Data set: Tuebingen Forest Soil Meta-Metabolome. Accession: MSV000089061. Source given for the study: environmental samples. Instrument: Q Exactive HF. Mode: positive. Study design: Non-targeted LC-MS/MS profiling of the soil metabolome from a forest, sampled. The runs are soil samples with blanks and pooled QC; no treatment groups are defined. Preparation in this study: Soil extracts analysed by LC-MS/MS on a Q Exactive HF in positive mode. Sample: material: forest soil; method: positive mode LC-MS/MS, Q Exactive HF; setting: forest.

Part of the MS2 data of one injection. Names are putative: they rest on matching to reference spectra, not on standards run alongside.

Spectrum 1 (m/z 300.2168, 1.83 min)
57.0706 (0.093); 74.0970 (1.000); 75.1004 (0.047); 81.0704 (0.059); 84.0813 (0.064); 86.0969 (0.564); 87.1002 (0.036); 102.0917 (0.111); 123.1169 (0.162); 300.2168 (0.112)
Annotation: Ion formula C16H30NO4+; adduct and structure open.
Peak formulas, by exact mass: 57.0706: C4H9+; 74.0970: C4H12N+; 81.0704: C6H9+; 84.0813: C5H10N+; 86.0969: C5H12N+; 102.0917: C5H12NO+; 123.1169: C9H15+; 300.2168: C16H30NO4+ (precursor)

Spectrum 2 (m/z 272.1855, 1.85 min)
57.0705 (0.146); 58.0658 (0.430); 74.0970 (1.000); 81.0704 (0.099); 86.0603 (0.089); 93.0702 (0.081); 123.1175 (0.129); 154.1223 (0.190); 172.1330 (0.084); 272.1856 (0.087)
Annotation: Ion formula C14H26NO4+; adduct and structure open.
Peak formulas, by exact mass: 57.0705: C4H9+; 81.0704: C6H9+; 93.0702: C7H9+; 123.1175: C9H15+; 154.1223: C9H16NO+; 172.1330: C9H18NO2+; 272.1856: C14H26NO4+ (precursor)

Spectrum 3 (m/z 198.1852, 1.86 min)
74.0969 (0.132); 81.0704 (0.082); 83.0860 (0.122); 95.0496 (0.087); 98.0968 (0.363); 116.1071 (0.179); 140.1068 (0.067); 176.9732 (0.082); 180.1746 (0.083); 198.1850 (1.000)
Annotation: Ion formula C12H24NO+; adduct and structure open.
Peak formulas, by exact mass: 74.0969: C4H12N+; 81.0704: C6H9+; 83.0860: C6H11+; 95.0496: C6H7O+; 98.0968: C6H12N+; 116.1071: C6H14NO+; 140.1068: C8H14NO+; 180.1746: C12H22N+; 198.1850: C12H24NO+ (precursor)

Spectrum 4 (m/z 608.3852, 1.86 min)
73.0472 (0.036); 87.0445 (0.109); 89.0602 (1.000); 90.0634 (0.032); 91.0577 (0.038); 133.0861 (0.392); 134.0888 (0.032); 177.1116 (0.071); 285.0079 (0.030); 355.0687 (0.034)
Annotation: Formula C26H54O14, ion [M+NH4]+. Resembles HO-PEG13-OH (OCCOCCOCCOCCOCCOCCOCCOCCOCCOCCOCCOCCOCCO) but not peak for peak; possibly an isomer.
Peak formulas, by exact mass: 87.0445: C4H7O2+; 89.0602: C4H9O2+; 177.1116: C8H17O4+

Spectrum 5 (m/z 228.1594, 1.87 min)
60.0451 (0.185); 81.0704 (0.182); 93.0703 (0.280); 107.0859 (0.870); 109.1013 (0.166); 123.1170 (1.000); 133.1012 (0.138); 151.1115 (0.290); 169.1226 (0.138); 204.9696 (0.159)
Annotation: C12H22NO3+; most likely C12H18O3 as [M+NH4]+. No structure assigned. Likely class: Prenol lipids.
Peak formulas, by exact mass: 81.0704: C6H9+; 93.0703: C7H9+; 107.0859: C8H11+; 109.1013: C8H13+; 123.1170: C9H15+; 151.1115: C10H15O+; 169.1226: C10H17O2+

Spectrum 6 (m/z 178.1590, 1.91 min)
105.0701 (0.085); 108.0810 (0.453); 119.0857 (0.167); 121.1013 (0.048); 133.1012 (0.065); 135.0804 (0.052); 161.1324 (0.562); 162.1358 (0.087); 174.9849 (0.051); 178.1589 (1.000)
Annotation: Ion formula C12H20N+; adduct and structure open.
Ranked candidates for C12H19N [M+H]+: CC1(C)C2CC=C(C3(N)CC3)C1C2, p=0.23; none of these, p=0.77
Peak formulas, by exact mass: 105.0701: C8H9+; 108.0810: C7H10N+; 119.0857: C9H11+; 161.1324: C12H17+; 178.1589: C12H20N+ (precursor)

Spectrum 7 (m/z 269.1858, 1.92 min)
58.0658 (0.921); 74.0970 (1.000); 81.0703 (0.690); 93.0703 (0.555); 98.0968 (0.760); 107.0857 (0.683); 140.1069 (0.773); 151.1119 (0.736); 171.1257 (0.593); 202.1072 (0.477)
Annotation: Ion formula C14H25N2O3+; adduct and structure open. Another ion of the same compound would help confirm this.
Peak formulas, by exact mass: 58.0658: C3H8N+; 74.0970: C4H12N+; 81.0703: C6H9+; 93.0703: C7H9+; 98.0968: C6H12N+; 107.0857: C8H11+; 140.1069: C8H14NO+; 151.1119: C10H15O+

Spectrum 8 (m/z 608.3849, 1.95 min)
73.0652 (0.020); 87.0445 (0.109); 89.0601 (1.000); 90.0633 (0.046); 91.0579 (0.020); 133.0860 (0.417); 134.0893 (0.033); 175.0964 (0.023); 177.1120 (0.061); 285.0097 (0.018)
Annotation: Tentative: HO-PEG13-OH (C26H54O14, [M+NH4]+), OCCOCCOCCOCCOCCOCCOCCOCCOCCOCCOCCOCCOCCO, or a close isomer.
Peak formulas, by exact mass: 73.0652: C4H9O+; 87.0445: C4H7O2+; 89.0601: C4H9O2+; 177.1120: C8H17O4+

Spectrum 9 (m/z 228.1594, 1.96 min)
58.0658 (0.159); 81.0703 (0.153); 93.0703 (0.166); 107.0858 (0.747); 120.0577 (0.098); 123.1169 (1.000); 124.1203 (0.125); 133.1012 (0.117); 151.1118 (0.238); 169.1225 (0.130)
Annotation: C12H22NO3+; most likely C12H18O3 as [M+NH4]+. No structure assigned.
Peak formulas, by exact mass: 81.0703: C6H9+; 93.0703: C7H9+; 107.0858: C8H11+; 123.1169: C9H15+; 151.1118: C10H15O+; 169.1225: C10H17O2+

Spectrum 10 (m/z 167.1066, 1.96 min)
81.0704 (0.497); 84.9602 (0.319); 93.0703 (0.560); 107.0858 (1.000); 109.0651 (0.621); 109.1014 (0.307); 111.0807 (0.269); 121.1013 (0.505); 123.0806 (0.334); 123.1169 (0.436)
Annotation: Ion formula C10H15O2+; adduct and structure open.
Peak formulas, by exact mass: 81.0704: C6H9+; 93.0703: C7H9+; 107.0858: C8H11+; 109.0651: C7H9O+; 109.1014: C8H13+; 111.0807: C7H11O+; 123.0806: C8H11O+; 123.1169: C9H15+

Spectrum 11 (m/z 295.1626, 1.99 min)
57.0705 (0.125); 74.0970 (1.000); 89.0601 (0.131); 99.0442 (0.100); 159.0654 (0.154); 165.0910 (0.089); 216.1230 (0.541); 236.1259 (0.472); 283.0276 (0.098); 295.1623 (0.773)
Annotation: Ion formula C13H24N2NaO4+; adduct and structure open. Another ion of the same compound would help confirm this.
Peak formulas, by exact mass: 57.0705: C4H9+; 74.0970: C4H12N+; 89.0601: C4H9O2+; 99.0442: C5H7O2+; 159.0654: C7H11O4+; 165.0910: C10H13O2+; 216.1230: C10H18NO4+; 236.1259: C11H19NNaO3+; 295.1623: C13H24N2NaO4+ (precursor)

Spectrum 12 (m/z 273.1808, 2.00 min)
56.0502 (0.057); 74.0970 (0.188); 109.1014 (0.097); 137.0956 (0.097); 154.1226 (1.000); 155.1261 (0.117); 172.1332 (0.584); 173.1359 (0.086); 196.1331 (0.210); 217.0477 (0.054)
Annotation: Ion formula C13H25N2O4+; adduct and structure open.
Peak formulas, by exact mass: 56.0502: C3H6N+; 74.0970: C4H12N+; 109.1014: C8H13+; 137.0956: C9H13O+; 154.1226: C9H16NO+; 172.1332: C9H18NO2+; 196.1331: C11H18NO2+

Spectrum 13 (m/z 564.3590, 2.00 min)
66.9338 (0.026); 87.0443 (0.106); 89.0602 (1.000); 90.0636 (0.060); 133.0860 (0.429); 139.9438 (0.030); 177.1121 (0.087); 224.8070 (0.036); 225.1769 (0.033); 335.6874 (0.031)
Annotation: [M+NH4]+ of C24H50O13: dodecaethylene glycol, OCCOCCOCCOCCOCCOCCOCCOCCOCCOCCOCCOCCO, or an isomer much like it.
Ranked candidates for C24H50O13 [M+NH4]+: dodecaethylene glycol, OCCOCCOCCOCCOCCOCCOCCOCCOCCOCCOCCOCCO, p=0.48; none of these, p=0.52
Peak formulas, by exact mass: 87.0443: C4H7O2+; 89.0602: C4H9O2+; 177.1121: C8H17O4+

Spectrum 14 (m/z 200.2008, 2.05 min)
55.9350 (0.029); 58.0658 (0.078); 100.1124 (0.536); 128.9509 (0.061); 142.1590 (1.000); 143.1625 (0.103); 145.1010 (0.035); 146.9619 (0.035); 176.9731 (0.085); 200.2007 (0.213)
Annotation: C12H26NO+; most likely C12H25NO as [M+H]+. No structure assigned.
Ranked candidates for C12H25NO [M+H]+: 4-(dibutylamino)butan-2-one, CCCCN(CCCC)CCC(C)=O, p=0.11; none of these, p=0.89
Peak formulas, by exact mass: 58.0658: C3H8N+; 100.1124: C6H14N+; 142.1590: C9H20N+; 200.2007: C12H26NO+ (precursor)

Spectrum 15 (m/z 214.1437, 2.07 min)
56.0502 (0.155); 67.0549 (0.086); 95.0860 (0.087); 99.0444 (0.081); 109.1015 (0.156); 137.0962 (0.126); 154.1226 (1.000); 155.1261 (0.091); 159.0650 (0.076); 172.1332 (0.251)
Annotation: Ion formula C11H20NO3+; adduct and structure open.
Peak formulas, by exact mass: 56.0502: C3H6N+; 67.0549: C5H7+; 95.0860: C7H11+; 99.0444: C5H7O2+; 109.1015: C8H13+; 137.0962: C9H13O+; 154.1226: C9H16NO+; 172.1332: C9H18NO2+

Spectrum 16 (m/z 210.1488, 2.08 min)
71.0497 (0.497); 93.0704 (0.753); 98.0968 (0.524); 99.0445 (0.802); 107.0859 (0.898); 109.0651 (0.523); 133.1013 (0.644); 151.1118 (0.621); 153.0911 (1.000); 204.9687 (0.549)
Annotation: Ion formula probably C12H20NO2+.
Peak formulas, by exact mass: 71.0497: C4H7O+; 93.0704: C7H9+; 98.0968: C6H12N+; 99.0445: C5H7O2+; 107.0859: C8H11+; 109.0651: C7H9O+; 151.1118: C10H15O+; 153.0911: C9H13O2+

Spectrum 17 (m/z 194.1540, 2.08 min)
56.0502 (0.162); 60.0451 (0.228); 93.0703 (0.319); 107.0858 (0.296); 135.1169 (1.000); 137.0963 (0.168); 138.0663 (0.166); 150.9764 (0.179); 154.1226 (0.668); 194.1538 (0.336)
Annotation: Ion formula C12H20NO+; adduct and structure open.
Peak formulas, by exact mass: 56.0502: C3H6N+; 60.0451: C2H6NO+; 93.0703: C7H9+; 107.0858: C8H11+; 135.1169: C10H15+; 137.0963: C9H13O+; 154.1226: C9H16NO+; 194.1538: C12H20NO+ (precursor)

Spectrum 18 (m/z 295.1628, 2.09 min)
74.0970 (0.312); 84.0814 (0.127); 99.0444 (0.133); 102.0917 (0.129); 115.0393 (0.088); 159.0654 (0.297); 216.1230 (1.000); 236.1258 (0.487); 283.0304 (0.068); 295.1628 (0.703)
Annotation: Ion formula C13H24N2NaO4+; adduct and structure open. Another ion of the same compound would help confirm this.
Peak formulas, by exact mass: 74.0970: C4H12N+; 84.0814: C5H10N+; 99.0444: C5H7O2+; 102.0917: C5H12NO+; 115.0393: C5H7O3+; 159.0654: C7H11O4+; 216.1230: C10H18NO4+; 236.1258: C11H19NNaO3+; 295.1628: C13H24N2NaO4+ (precursor)

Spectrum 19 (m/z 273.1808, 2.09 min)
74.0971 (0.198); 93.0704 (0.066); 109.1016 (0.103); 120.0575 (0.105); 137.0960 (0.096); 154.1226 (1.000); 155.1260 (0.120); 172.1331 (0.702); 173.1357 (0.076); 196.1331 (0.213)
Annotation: Ion formula C13H25N2O4+; adduct and structure open.
Peak formulas, by exact mass: 74.0971: C4H12N+; 93.0704: C7H9+; 109.1016: C8H13+; 120.0575: C8H8O+•; 137.0960: C9H13O+; 154.1226: C9H16NO+; 172.1331: C9H18NO2+; 196.1331: C11H18NO2+

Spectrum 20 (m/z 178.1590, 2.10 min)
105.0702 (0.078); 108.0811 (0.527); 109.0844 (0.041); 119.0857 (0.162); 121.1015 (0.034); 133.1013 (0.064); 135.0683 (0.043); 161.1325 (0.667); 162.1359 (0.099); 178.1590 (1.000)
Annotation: Ion formula C12H20N+; adduct and structure open.
Peak formulas, by exact mass: 105.0702: C8H9+; 108.0811: C7H10N+; 119.0857: C9H11+; 161.1325: C12H17+; 178.1590: C12H20N+ (precursor)

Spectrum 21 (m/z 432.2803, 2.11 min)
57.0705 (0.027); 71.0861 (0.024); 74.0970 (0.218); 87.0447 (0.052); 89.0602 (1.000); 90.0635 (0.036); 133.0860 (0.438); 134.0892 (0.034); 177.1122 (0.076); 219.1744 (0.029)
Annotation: Ion formula C18H42NO10+; adduct and structure open. Likely class: Organooxygen compounds.
Peak formulas, by exact mass: 87.0447: C4H7O2+; 89.0602: C4H9O2+; 177.1122: C8H17O4+

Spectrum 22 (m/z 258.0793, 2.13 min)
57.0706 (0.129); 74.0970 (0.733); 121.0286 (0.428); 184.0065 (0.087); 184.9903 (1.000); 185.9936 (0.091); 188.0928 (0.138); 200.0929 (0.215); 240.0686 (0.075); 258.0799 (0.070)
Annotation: C11H16NO4S+; most likely C11H15NO4S as [M+H]+. No structure assigned.
Ranked candidates for C11H15NO4S [M+H]+: 2-(butylcarbamoyl)benzenesulfonic acid, CCCCNC(=O)c1ccccc1S(=O)(=O)O, p=0.10; none of these, p=0.90
Peak formulas, by exact mass: 57.0706: C4H9+; 74.0970: C4H12N+; 121.0286: C7H5O2+; 184.0065: C7H6NO3S+; 184.9903: C7H5O4S+; 188.0928: C8H14NO4+; 200.0929: C9H14NO4+; 240.0686: C11H14NO3S+; 258.0799: C11H16NO4S+ (precursor)

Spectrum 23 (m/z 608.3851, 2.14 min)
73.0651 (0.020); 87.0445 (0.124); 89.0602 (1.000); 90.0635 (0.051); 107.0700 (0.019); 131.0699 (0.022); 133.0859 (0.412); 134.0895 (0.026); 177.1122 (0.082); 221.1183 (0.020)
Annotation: Formula C26H54O14, ion [M+NH4]+. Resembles HO-PEG13-OH (OCCOCCOCCOCCOCCOCCOCCOCCOCCOCCOCCOCCOCCO) but not peak for peak; possibly an isomer.
Peak formulas, by exact mass: 73.0651: C4H9O+; 87.0445: C4H7O2+; 89.0602: C4H9O2+; 177.1122: C8H17O4+

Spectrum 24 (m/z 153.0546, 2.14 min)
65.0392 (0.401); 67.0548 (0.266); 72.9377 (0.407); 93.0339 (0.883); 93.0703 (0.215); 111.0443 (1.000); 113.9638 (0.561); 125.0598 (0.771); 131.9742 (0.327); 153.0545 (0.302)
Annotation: Ion formula C8H9O3+; adduct and structure open.
Peak formulas, by exact mass: 65.0392: C5H5+; 67.0548: C5H7+; 93.0339: C6H5O+; 111.0443: C6H7O2+; 125.0598: C7H9O2+; 153.0545: C8H9O3+ (precursor)

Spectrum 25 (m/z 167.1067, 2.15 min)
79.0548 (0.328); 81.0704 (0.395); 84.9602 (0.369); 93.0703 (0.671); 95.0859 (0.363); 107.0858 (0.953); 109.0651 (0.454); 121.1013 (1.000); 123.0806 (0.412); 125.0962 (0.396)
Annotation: Ion formula C10H15O2+; adduct and structure open.
Peak formulas, by exact mass: 79.0548: C6H7+; 81.0704: C6H9+; 93.0703: C7H9+; 95.0859: C7H11+; 107.0858: C8H11+; 109.0651: C7H9O+; 123.0806: C8H11O+; 125.0962: C8H13O+

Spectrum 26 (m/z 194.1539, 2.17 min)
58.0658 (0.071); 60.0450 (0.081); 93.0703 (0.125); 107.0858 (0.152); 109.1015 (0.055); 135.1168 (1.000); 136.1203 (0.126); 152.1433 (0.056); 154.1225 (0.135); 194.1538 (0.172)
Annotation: Ion formula C12H20NO+; adduct and structure open.
Peak formulas, by exact mass: 58.0658: C3H8N+; 60.0450: C2H6NO+; 93.0703: C7H9+; 107.0858: C8H11+; 109.1015: C8H13+; 135.1168: C10H15+; 152.1433: C10H18N+; 154.1225: C9H16NO+; 194.1538: C12H20NO+ (precursor)

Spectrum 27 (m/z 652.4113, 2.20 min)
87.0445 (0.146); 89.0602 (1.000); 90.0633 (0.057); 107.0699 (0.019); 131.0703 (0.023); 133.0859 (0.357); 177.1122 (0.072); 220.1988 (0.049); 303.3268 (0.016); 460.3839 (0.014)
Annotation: [M+NH4]+ of C28H58O15. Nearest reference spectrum HO-PEG14-OH, C(O)COCCOCCOCCOCCOCCOCCOCCOCCOCCOCCOCCOCCOCCO; the fit is partial, so an isomer is as likely.
Peak formulas, by exact mass: 87.0445: C4H7O2+; 89.0602: C4H9O2+; 131.0703: C6H11O3+; 177.1122: C8H17O4+

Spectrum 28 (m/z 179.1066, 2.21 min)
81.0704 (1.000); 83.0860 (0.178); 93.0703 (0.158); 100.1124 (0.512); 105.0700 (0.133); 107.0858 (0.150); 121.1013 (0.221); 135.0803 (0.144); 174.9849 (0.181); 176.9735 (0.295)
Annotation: Ion formula C11H15O2+; adduct and structure open.
Peak formulas, by exact mass: 81.0704: C6H9+; 83.0860: C6H11+; 93.0703: C7H9+; 105.0700: C8H9+; 107.0858: C8H11+; 135.0803: C9H11O+

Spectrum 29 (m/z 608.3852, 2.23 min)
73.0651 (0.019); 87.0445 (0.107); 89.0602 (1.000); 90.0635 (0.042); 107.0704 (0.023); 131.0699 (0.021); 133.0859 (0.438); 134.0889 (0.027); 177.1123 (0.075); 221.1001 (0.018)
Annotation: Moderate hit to HO-PEG13-OH, C(COCCOCCOCCOCCO)OCCOCCOCCOCCOCCOCCOCCOCCO; C26H54O14 as [M+NH4]+. The formula is firmer than the structure.
Peak formulas, by exact mass: 73.0651: C4H9O+; 87.0445: C4H7O2+; 89.0602: C4H9O2+; 177.1123: C8H17O4+

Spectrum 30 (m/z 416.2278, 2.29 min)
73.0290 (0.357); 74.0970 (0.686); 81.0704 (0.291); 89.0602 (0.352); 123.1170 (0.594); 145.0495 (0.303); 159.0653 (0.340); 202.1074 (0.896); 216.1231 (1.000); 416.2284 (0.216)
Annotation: C20H34NO8+; most likely C20H33NO8 as [M+H]+. No structure assigned.
Peak formulas, by exact mass: 73.0290: C3H5O2+; 74.0970: C4H12N+; 81.0704: C6H9+; 89.0602: C4H9O2+; 123.1170: C9H15+; 145.0495: C6H9O4+; 159.0653: C7H11O4+; 202.1074: C9H16NO4+; 216.1231: C10H18NO4+; 416.2284: C20H34NO8+ (precursor)
